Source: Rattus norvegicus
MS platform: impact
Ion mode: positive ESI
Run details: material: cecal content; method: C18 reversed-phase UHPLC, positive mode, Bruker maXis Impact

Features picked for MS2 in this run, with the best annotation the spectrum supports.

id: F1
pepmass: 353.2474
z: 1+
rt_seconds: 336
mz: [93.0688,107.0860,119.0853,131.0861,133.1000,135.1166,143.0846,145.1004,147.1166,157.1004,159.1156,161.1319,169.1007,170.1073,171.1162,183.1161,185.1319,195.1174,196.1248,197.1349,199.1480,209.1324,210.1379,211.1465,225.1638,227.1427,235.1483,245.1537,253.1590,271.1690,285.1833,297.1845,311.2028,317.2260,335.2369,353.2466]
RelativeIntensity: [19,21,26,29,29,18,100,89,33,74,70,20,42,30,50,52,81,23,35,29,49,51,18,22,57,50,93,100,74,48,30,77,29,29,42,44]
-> Main product ions: 245.1537 C16H21O2+, 143.0846 C11H11+. Composition C24H33O2+; not identified further. Class: Steroids and steroid derivatives. Estimated probability 1.00.

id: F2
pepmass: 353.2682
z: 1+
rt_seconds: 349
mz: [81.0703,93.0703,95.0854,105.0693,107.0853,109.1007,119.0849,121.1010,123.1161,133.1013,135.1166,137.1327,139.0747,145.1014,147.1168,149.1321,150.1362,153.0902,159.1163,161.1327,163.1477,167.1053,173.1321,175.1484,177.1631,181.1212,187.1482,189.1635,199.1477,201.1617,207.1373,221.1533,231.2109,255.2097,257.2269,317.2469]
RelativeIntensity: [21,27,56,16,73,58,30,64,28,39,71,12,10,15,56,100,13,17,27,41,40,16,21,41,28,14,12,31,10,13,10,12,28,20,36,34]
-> Fragments: 149.1321 C11H17+, 135.1166 C10H15+, 107.0853 C8H11+. Likely formula C21H36O4 ([M+H]+, ion C21H37O4+). Estimated probability 0.85.

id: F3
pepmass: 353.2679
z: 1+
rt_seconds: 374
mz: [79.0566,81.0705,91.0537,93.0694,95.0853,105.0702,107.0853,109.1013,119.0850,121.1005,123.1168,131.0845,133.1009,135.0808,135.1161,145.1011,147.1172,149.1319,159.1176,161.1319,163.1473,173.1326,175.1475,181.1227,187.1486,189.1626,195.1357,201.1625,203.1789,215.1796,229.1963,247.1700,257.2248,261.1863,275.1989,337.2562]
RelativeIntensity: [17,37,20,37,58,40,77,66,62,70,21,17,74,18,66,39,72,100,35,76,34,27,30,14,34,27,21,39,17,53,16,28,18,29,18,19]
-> Fragments: 149.1319 C11H17+, 107.0853 C8H11+. Best ion formula, uncertain: C21H37O4+. Estimated probability 0.82.

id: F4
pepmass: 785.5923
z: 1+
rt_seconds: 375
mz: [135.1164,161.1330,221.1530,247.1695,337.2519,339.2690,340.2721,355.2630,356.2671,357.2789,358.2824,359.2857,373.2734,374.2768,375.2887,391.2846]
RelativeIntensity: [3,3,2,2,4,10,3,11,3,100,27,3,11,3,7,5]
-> Composition C48H81O8+; not identified further. Class: Steroids and steroid derivatives. Estimated probability 1.00.
Possible structures for C24H40O4 [2M+H]+ (probability): 0.30 Deoxycholic acid, CC(CCC(=O)O)C1CCC2C3CCC4CC(O)CCC4(C)C3CC(O)C12C | 0.13 ChenoDeoxyCholic acid, CC(CCC(=O)O)C1CCC2C3C(O)CC4CC(O)CCC4(C)C3CCC12C | 0.05 Hyodeoxycholic acid, CC(CCC(=O)O)C1CCC2C3CC(O)C4CC(O)CCC4(C)C3CCC12C | 0.04 CC(CCC(=O)O)C1CCC2C3CCC4CC(O)CCC4(C)C3C(O)CC12C | 0.03 1beta,3alpha-Dihydroxy-5beta-cholan-24-oic Acid, CC(CCC(=O)O)C1CCC2C3CCC4CC(O)CC(O)C4(C)C3CCC12C | 0.45 none of these

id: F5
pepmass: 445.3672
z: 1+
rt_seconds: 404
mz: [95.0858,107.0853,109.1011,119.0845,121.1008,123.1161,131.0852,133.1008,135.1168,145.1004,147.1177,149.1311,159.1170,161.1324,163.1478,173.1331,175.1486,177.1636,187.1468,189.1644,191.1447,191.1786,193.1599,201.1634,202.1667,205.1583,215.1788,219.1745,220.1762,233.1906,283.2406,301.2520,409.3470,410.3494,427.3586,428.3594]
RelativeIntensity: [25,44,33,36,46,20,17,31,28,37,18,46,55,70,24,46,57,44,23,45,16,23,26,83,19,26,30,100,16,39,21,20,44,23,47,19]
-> Likely formula C29H48O3 ([M+H]+, ion C29H49O3+). Estimated probability 0.72.
